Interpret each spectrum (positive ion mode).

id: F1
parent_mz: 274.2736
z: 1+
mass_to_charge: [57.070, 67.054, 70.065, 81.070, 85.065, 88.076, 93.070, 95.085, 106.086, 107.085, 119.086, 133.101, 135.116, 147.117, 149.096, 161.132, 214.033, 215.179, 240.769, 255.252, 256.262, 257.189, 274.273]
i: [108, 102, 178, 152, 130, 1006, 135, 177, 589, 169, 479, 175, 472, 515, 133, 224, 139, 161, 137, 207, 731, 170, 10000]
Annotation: Ion formula C16H36NO2+; adduct and structure open. Class: Fatty Acyls. Confidence 1.00. Retention time: 5.2 min.
Peaks:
274.273 C16H36NO2+ (precursor)
135.116 C10H15+
107.085 C8H11+
95.085 C7H11+
93.070 C7H9+
85.065 C5H9O+
81.070 C6H9+
67.054 C5H7+
57.070 C4H9+

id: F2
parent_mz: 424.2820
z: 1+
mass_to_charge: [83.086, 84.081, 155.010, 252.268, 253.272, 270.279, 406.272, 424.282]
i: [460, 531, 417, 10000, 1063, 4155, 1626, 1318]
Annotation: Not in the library, but it fragments like LPE O-16:1 offset by -14.0157 = -CH2. That gives C20H42NO6P ([M+H]+). Probably one CH2 fewer (demethylated form or lower homolog); the site is not known. The formula is firmer than the structure. Retention time: 6.1 min.
Peaks:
424.282 C20H43NO6P+ (precursor)
406.272 C20H41NO5P+ (loss of H2O)
270.279 C17H36NO+
252.268 C17H34N+
155.010 C3H8O5P+
84.081 C5H10N+
83.086 C6H11+

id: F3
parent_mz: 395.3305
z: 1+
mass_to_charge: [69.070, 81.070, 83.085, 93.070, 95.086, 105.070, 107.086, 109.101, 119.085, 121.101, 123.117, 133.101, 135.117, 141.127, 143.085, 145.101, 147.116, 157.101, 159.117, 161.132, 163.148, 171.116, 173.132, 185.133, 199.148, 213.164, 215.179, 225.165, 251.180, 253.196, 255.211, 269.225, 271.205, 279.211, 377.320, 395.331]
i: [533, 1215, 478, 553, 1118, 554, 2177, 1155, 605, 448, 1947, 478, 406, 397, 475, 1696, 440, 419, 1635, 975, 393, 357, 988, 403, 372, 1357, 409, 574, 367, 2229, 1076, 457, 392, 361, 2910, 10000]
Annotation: Ion formula C28H43O+; adduct and structure open. Class: Steroids and steroid derivatives. Confidence 1.00. Retention time: 5.5 min.
Peaks:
395.331 C28H43O+ (precursor)
377.320 C28H41+ (loss of H2O)
279.211 C21H27+
271.205 C19H27O+
255.211 C19H27+
253.196 C19H25+
251.180 C19H23+
215.179 C16H23+
213.164 C16H21+
199.148 C15H19+
185.133 C14H17+
173.132 C13H17+
171.116 C13H15+
163.148 C12H19+
161.132 C12H17+
159.117 C12H15+
157.101 C12H13+
147.116 C11H15+
145.101 C11H13+
143.085 C11H11+
141.127 C9H17O+
135.117 C10H15+
133.101 C10H13+
123.117 C9H15+
121.101 C9H13+
119.085 C9H11+
109.101 C8H13+
107.086 C8H11+
105.070 C8H9+
95.086 C7H11+
93.070 C7H9+
83.085 C6H11+
81.070 C6H9+
69.070 C5H9+

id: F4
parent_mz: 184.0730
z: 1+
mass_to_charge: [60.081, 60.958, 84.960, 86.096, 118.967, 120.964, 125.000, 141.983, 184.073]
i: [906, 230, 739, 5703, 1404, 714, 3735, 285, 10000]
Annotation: Ion formula C5H15NO4P+; adduct and structure open. Confidence 1.00. Retention time: 6.0 min.
Peaks:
184.073 C5H15NO4P+ (precursor)
125.000 C2H6O4P+ (loss of C3H9N)
86.096 C5H12N+ (loss of H3PO4)
60.081 C3H10N+

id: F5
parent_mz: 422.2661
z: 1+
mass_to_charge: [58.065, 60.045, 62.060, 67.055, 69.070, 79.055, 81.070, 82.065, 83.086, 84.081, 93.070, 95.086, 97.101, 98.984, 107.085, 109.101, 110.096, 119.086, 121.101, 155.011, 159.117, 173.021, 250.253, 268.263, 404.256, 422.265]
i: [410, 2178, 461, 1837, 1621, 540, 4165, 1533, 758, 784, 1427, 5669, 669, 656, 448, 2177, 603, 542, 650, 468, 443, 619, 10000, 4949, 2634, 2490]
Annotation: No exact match. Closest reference: LPE O-18:2 ([M+H]+ 464.3136), shifted by -42.0470 (-C3H6). Likely C20H40NO6P, observed as [M+H]+. The scaffold is a hypothesis. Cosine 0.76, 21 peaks. Retention time: 5.8 min.
Peaks:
422.265 C20H41NO6P+ (precursor)
404.256 C20H39NO5P+ (loss of H2O)
268.263 C17H34NO+
250.253 C17H32N+
155.011 C3H8O5P+
121.101 C9H13+
110.096 C7H12N+
109.101 C8H13+
107.085 C8H11+
98.984 H4O4P+
97.101 C7H13+
95.086 C7H11+
93.070 C7H9+
84.081 C5H10N+
83.086 C6H11+
82.065 C5H8N+
81.070 C6H9+
79.055 C6H7+
69.070 C5H9+
67.055 C5H7+

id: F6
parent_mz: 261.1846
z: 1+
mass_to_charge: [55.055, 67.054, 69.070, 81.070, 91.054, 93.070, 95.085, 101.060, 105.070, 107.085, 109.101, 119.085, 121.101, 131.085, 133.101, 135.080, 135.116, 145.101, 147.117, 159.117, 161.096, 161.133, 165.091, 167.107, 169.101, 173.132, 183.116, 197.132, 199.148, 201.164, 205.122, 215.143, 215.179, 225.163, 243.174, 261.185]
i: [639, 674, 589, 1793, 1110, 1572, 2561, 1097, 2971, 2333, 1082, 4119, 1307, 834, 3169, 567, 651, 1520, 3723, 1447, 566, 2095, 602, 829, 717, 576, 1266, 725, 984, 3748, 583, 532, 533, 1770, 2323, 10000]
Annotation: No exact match. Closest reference: Walleminone, C=C1CC(O)C(O)C(C)C(=O)CC2C1CC2(C)C ([M+H-H2O]+ 235.1693), shifted by +26.0157 (+C2H2). Ion formula C17H25O2+. Suggests C2H2 more (two carbons and a double bond). The scaffold is a hypothesis. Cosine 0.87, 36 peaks. Retention time: 5.1 min.
Peaks:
261.185 C17H25O2+ (precursor)
243.174 C17H23O+ (loss of H2O)
225.163 C17H21+ (loss of 2 H2O)
215.179 C16H23+ (loss of CH2O2)
201.164 C15H21+ (loss of C2H4O2)
199.148 C15H19+ (loss of C2H6O2)
197.132 C15H17+ (loss of C2H8O2)
183.116 C14H15+ (loss of C3H10O2)
173.132 C13H17+ (loss of C4H8O2)
165.091 C10H13O2+ (loss of C7H12)
161.133 C12H17+
161.096 C11H13O+
159.117 C12H15+
147.117 C11H15+
145.101 C11H13+
135.116 C10H15+
135.080 C9H11O+
133.101 C10H13+
131.085 C10H11+
121.101 C9H13+
119.085 C9H11+
109.101 C8H13+
107.085 C8H11+
105.070 C8H9+
95.085 C7H11+
93.070 C7H9+
91.054 C7H7+
81.070 C6H9+
69.070 C5H9+
67.054 C5H7+

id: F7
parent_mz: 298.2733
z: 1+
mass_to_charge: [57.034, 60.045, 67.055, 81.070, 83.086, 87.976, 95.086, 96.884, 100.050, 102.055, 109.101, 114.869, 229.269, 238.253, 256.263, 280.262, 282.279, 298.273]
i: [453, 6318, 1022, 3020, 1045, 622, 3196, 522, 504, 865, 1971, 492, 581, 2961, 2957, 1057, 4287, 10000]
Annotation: Ion formula C18H36NO2+; adduct and structure open. Confidence 1.00. Retention time: 6.3 min.
Peaks:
298.273 C18H36NO2+ (precursor)
256.263 C16H34NO+ (loss of C2H2O)
238.253 C16H32N+ (loss of C2H4O2)
109.101 C8H13+
102.055 C4H8NO2+
95.086 C7H11+
83.086 C6H11+
81.070 C6H9+
67.055 C5H7+
60.045 C2H6NO+
57.034 C3H5O+

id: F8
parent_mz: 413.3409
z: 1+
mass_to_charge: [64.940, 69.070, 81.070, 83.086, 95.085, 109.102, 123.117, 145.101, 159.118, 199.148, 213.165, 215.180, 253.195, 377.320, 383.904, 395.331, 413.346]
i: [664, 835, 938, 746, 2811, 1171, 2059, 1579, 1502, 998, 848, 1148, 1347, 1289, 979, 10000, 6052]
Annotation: Ion formula C28H45O2+; adduct and structure open. Class: Steroids and steroid derivatives. Confidence 1.00. Retention time: 5.5 min.
Peaks:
413.346 C28H45O2+ (precursor)
395.331 C28H43O+ (loss of H2O)
377.320 C28H41+ (loss of 2 H2O)
253.195 C19H25+
213.165 C16H21+
199.148 C15H19+
145.101 C11H13+
123.117 C9H15+
109.102 C8H13+
95.085 C7H11+
83.086 C6H11+
81.070 C6H9+
69.070 C5H9+

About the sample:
Organism or sample type: Rattus norvegicus
MS platform: Q Exactive
Study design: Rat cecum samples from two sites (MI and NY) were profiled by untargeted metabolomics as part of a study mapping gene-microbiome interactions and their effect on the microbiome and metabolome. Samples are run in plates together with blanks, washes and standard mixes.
Extract: 50% MeOH
Method: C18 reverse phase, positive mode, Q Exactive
Setting: site MI
Material: cecum
Project: CMI - SEED - Cecum Metabolomics
Repository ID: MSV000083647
